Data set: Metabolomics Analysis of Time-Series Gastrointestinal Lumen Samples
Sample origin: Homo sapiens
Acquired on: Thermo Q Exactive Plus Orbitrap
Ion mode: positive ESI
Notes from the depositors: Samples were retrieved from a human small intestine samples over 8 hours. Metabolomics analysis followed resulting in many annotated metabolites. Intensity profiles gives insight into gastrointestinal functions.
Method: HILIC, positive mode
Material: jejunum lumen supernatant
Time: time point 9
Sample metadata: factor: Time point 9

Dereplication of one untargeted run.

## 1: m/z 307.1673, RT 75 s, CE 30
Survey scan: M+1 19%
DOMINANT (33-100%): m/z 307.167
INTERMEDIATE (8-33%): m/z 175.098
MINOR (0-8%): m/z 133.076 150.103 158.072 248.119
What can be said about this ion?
The ion is C17H19N6+.
Assigned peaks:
  307.167 = C17H19N6+ (precursor)
  248.119 = C16H14N3+ (loss of CH5N3)
  175.098 = C9H11N4+ (loss of C8H8N2)
  150.103 = C8H12N3+ (loss of C9H7N3)
  133.076 = C8H9N2+ (loss of C9H10N4)

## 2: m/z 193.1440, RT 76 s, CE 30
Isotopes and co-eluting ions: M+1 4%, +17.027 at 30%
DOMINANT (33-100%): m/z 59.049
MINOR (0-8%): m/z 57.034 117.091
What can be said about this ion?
Likely formula C9H20O4 ([M+H]+, ion C9H21O4+). Class: Organooxygen compounds.
Assigned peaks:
  117.091 = C6H13O2+ (loss of C3H8O2)
  59.049 = C3H7O+ (loss of C6H14O3)
  57.034 = C3H5O+ (loss of C6H16O3)
Possible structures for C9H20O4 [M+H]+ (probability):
  2-[2-(2-hydroxypropoxy)propoxy]propan-1-ol, CC(O)COC(C)COC(C)CO (0.11)
  3-[3-(3-hydroxypropoxy)propoxy]propan-1-ol, OCCCOCCCOCCCO (0.11)
  1-[2-(2-hydroxypropoxy)propoxy]propan-2-ol, CC(O)COCC(C)OCC(C)O (0.05)
  something else (0.73)

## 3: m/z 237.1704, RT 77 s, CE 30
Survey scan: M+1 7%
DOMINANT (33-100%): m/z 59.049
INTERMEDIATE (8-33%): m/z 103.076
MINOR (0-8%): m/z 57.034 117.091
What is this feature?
Likely formula C11H24O5 ([M+H]+, ion C11H25O5+).
Assigned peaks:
  117.091 = C6H13O2+ (loss of C5H12O3)
  103.076 = C5H11O2+ (loss of C6H14O3)
  59.049 = C3H7O+ (loss of C8H18O4)

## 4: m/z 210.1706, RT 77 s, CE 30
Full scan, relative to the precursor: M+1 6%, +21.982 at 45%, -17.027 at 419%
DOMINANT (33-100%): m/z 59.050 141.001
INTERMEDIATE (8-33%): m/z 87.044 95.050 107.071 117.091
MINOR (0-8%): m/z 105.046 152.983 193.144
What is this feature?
Likely formula C9H20O4 ([M+NH4]+, ion C9H24NO4+).
Assigned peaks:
  193.144 = C9H21O4+ (loss of NH3)
  117.091 = C6H13O2+ (loss of C3H11NO2)
  107.071 = C4H11O3+ (loss of C5H13NO)
  95.050 = C6H7O+ (loss of C3H17NO3)
  87.044 = C4H7O2+ (loss of C5H17NO2)
  59.050 = C3H7O+ (loss of C6H17NO3)

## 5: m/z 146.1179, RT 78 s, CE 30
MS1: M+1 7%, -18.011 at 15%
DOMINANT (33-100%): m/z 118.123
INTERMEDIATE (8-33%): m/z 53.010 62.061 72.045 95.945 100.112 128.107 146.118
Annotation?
The ion is C7H16NO2+. Class: Carboxylic acids and derivatives.
Assigned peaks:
  146.118 = C7H16NO2+ (precursor)
  128.107 = C7H14NO+ (loss of H2O)
  118.123 = C6H16NO+ (loss of CO)
  100.112 = C6H14N+ (loss of CH2O2)
  72.045 = C3H6NO+ (loss of C4H10O)
  62.061 = C2H8NO+ (loss of C5H8O)

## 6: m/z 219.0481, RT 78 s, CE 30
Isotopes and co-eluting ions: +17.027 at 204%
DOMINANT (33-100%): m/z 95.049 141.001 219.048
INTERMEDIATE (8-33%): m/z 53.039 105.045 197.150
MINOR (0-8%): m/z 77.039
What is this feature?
Likely formula C12H10O2S ([M+H]+, ion C12H11O2S+).
Assigned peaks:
  219.048 = C12H11O2S+ (precursor)
  141.001 = C6H5O2S+ (loss of C6H6)
  95.049 = C6H7O+ (loss of C6H4OS)
  53.039 = C4H5+ (loss of C8H6O2S)
Possible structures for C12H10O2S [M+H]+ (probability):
  Diphenylsulfone, O=S(=O)(c1ccccc1)c1ccccc1 (0.45)
  something else (0.55)

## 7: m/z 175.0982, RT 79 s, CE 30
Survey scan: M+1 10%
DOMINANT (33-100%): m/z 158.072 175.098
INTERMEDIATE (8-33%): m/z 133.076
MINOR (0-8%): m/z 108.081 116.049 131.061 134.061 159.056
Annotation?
The ion is C9H11N4+.
Assigned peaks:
  175.098 = C9H11N4+ (precursor)
  158.072 = C9H8N3+ (loss of NH3)
  133.076 = C8H9N2+ (loss of CH2N2)
  131.061 = C8H7N2+ (loss of CH4N2)
  108.081 = C7H10N+ (loss of C2HN3)

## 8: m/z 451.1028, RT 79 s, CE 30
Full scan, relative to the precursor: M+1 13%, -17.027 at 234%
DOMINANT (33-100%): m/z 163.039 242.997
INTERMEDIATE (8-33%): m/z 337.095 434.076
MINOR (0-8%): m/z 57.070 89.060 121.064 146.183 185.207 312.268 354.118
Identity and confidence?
The ion is C16H23N2O11S+. Another ion of the same compound would help confirm this.
Assigned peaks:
  434.076 = C16H20NO11S+ (loss of NH3)
  354.118 = C16H20NO8+ (loss of H3NO3S)
  242.997 = C9H7O6S+
  163.039 = C9H7O3+
  121.064 = C8H9O+
  89.060 = C4H9O2+
  57.070 = C4H9+

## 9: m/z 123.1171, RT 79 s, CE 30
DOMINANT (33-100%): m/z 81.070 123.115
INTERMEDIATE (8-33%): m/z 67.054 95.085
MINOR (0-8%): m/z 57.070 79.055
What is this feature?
The ion is C9H15+.
Assigned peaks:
  95.085 = C7H11+ (loss of C2H4)
  81.070 = C6H9+ (loss of C3H6)
  67.054 = C5H7+ (loss of C4H8)
  57.070 = C4H9+ (loss of C5H6)

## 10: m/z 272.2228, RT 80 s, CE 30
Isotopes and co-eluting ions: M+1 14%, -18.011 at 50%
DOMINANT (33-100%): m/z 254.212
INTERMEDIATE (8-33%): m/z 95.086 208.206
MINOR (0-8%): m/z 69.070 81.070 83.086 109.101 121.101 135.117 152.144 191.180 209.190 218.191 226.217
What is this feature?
Likely formula C15H29NO3 ([M+H]+, ion C15H30NO3+).
Assigned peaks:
  254.212 = C15H28NO2+ (loss of H2O)
  209.190 = C14H25O+ (loss of CH5NO2)
  208.206 = C14H26N+ (loss of CH2O2 + H2O)
  191.180 = C14H23+ (loss of CH7NO3)
  152.144 = C10H18N+ (loss of C5H12O3)
  135.117 = C10H15+ (loss of C5H15NO3)
  121.101 = C9H13+ (loss of C6H17NO3)
  109.101 = C8H13+ (loss of C7H17NO3)
  95.086 = C7H11+ (loss of C8H19NO3)
  81.070 = C6H9+ (loss of C9H21NO3)
Possible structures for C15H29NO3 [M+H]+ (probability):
  15-amino-15-oxopentadecanoic acid, NC(=O)CCCCCCCCCCCCCC(=O)O (in silico) (0.16)
  something else (0.84)

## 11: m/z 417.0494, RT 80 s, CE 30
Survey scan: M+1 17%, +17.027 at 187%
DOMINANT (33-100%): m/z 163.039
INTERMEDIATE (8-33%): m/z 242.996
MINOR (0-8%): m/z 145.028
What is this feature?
The ion is C16H17O11S+.
Assigned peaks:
  242.996 = C9H7O6S+ (loss of C7H10O5)
  163.039 = C9H7O3+
  145.028 = C9H5O2+

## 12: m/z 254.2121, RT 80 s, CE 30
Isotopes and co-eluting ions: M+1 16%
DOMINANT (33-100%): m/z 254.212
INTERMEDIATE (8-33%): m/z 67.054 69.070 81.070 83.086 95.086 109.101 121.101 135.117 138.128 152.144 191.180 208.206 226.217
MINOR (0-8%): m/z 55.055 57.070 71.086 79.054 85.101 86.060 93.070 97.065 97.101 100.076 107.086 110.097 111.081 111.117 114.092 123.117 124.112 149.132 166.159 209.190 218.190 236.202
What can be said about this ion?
The ion is C15H28NO2+.
Assigned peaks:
  254.212 = C15H28NO2+ (precursor)
  236.202 = C15H26NO+ (loss of H2O)
  226.217 = C14H28NO+ (loss of CO)
  218.190 = C15H24N+ (loss of 2 H2O)
  209.190 = C14H25O+ (loss of CH3NO)
  208.206 = C14H26N+ (loss of CH2O2)
  191.180 = C14H23+ (loss of CH5NO2)
  166.159 = C11H20N+ (loss of C4H8O2)
  152.144 = C10H18N+ (loss of C5H10O2)
  149.132 = C11H17+ (loss of C4H11NO2)
  138.128 = C9H16N+ (loss of C6H12O2)
  135.117 = C10H15+ (loss of C5H13NO2)
  124.112 = C8H14N+ (loss of C7H14O2)
  123.117 = C9H15+ (loss of C6H13NO2)
  121.101 = C9H13+ (loss of C6H15NO2)
  114.092 = C6H12NO+ (loss of C9H16O)
  111.117 = C8H15+ (loss of C7H13NO2)
  111.081 = C7H11O+ (loss of C8H17NO)
  110.097 = C7H12N+ (loss of C8H16O2)
  109.101 = C8H13+ (loss of C7H15NO2)
  107.086 = C8H11+ (loss of C7H17NO2)
  100.076 = C5H10NO+ (loss of C10H18O)
  97.101 = C7H13+ (loss of C8H15NO2)
  97.065 = C6H9O+ (loss of C9H19NO)
  95.086 = C7H11+ (loss of C8H17NO2)
  93.070 = C7H9+ (loss of C8H19NO2)
  86.060 = C4H8NO+ (loss of C11H20O)
  85.101 = C6H13+ (loss of C9H15NO2)
  83.086 = C6H11+ (loss of C9H17NO2)
  81.070 = C6H9+ (loss of C9H19NO2)
  79.054 = C6H7+ (loss of C9H21NO2)
  71.086 = C5H11+ (loss of C10H17NO2)
  69.070 = C5H9+ (loss of C10H19NO2)
  67.054 = C5H7+ (loss of C10H21NO2)
  57.070 = C4H9+ (loss of C11H19NO2)
  55.055 = C4H7+ (loss of C11H21NO2)

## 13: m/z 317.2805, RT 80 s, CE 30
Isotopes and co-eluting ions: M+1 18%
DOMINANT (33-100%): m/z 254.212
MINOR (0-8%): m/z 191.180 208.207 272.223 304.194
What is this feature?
The ion is C17H37N2O3+.
Assigned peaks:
  272.223 = C15H30NO3+ (loss of C2H7N)
  254.212 = C15H28NO2+ (loss of C2H9NO)

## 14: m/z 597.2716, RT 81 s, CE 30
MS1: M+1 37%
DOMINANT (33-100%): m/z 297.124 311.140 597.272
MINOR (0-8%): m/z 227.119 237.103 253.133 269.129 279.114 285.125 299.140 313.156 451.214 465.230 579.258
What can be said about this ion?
Likely formula C34H36N4O6 ([M+H]+, ion C34H37N4O6+).
Assigned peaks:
  597.272 = C34H37N4O6+ (precursor)
  465.230 = C29H29N4O2+ (loss of C5H8O4)
  313.156 = C18H21N2O3+
  311.140 = C18H19N2O3+
  299.140 = C17H19N2O3+
  297.124 = C17H17N2O3+
  279.114 = C17H15N2O2+
  269.129 = C16H17N2O2+
  253.133 = C16H17N2O+
Possible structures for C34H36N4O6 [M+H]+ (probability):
  C=CC1=C(C)C(C=c2[nH]c(=Cc3[nH]c(C=C4NC(=O)C(C)=C4C=C)c(C)c3CCC(=O)O)c(CCC(=O)OC)c2C)=NC1=O (in silico) (0.05)
  C=CC1=C(C)C(C=c2[nH]c(=Cc3[nH]c(C=C4NC(=O)C(C)=C4C=C)c(C)c3CCC(=O)OC)c(CCC(=O)O)c2C)=NC1=O (in silico) (0.05)
  something else (0.90)

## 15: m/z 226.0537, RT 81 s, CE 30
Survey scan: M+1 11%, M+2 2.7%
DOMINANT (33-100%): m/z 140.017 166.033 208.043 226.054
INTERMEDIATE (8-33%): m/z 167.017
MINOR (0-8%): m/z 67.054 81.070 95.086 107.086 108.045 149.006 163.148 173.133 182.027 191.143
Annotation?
Likely formula C10H11NO3S ([M+H]+, ion C10H12NO3S+).
Assigned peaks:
  226.054 = C10H12NO3S+ (precursor)
  208.043 = C10H10NO2S+ (loss of H2O)
  182.027 = C8H8NO2S+ (loss of C2H4O)
  167.017 = C8H7O2S+ (loss of C2H5NO)
  166.033 = C8H8NOS+ (loss of C2H4O2)
  149.006 = C8H5OS+ (loss of C2H7NO2)
  140.017 = C6H6NOS+ (loss of C4H6O2)
  108.045 = C6H6NO+ (loss of C4H6O2S)
  107.086 = C8H11+ (loss of C2HNO3S)
  95.086 = C7H11+ (loss of C3HNO3S)
  81.070 = C6H9+ (loss of C4H3NO3S)

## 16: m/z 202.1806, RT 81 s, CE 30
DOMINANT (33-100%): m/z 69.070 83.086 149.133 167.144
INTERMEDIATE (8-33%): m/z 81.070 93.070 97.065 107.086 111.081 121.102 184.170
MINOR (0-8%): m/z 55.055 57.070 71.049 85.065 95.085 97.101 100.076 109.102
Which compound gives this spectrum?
The ion is C11H24NO2+.
Assigned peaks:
  184.170 = C11H22NO+ (loss of H2O)
  167.144 = C11H19O+ (loss of H2O + NH3)
  149.133 = C11H17+ (loss of 2 H2O + NH3)
  121.102 = C9H13+ (loss of C2H11NO2)
  111.081 = C7H11O+ (loss of C4H13NO)
  109.102 = C8H13+ (loss of C3H11NO2)
  107.086 = C8H11+ (loss of C3H13NO2)
  100.076 = C5H10NO+ (loss of C6H14O)
  97.101 = C7H13+ (loss of C4H11NO2)
  97.065 = C6H9O+ (loss of C5H15NO)
  95.085 = C7H11+ (loss of C4H13NO2)
  93.070 = C7H9+ (loss of C4H15NO2)
  85.065 = C5H9O+ (loss of C6H15NO)
  83.086 = C6H11+ (loss of C5H13NO2)
  81.070 = C6H9+ (loss of C5H15NO2)
  71.049 = C4H7O+ (loss of C7H17NO)
  69.070 = C5H9+ (loss of C6H15NO2)
  57.070 = C4H9+ (loss of C7H15NO2)
  55.055 = C4H7+ (loss of C7H17NO2)

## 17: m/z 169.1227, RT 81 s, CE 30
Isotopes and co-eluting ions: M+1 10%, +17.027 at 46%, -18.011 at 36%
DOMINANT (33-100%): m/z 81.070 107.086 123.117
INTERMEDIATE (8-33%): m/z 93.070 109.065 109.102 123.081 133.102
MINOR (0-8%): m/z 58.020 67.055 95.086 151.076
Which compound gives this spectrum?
The ion is C10H17O2+.
Assigned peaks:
  133.102 = C10H13+ (loss of 2 H2O)
  123.117 = C9H15+ (loss of CH2O2)
  123.081 = C8H11O+ (loss of C2H6O)
  109.102 = C8H13+ (loss of C2H4O2)
  109.065 = C7H9O+ (loss of C3H8O)
  107.086 = C8H11+ (loss of C2H6O2)
  95.086 = C7H11+ (loss of C3H6O2)
  93.070 = C7H9+ (loss of C3H8O2)
  81.070 = C6H9+ (loss of C4H8O2)
  67.055 = C5H7+ (loss of C5H10O2)

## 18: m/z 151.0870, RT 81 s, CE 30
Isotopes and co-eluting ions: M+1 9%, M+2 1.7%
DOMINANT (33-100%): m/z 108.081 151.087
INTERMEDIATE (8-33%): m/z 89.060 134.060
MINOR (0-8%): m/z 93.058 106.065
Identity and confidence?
Likely formula C8H10N2O ([M+H]+, ion C8H11N2O+). Class: Benzene and substituted derivatives.
Assigned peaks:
  151.087 = C8H11N2O+ (precursor)
  134.060 = C8H8NO+ (loss of NH3)
  108.081 = C7H10N+ (loss of HNCO)
  106.065 = C7H8N+ (loss of CH3NO)
Possible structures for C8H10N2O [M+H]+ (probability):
  (4-methylphenyl)urea, Cc1ccc(NC(N)=O)cc1 (0.16)
  (3-methylphenyl)urea, Cc1cccc(NC(N)=O)c1 (0.05)
  (2-methylphenyl)urea, Cc1ccccc1NC(N)=O (0.05)
  something else (0.74)
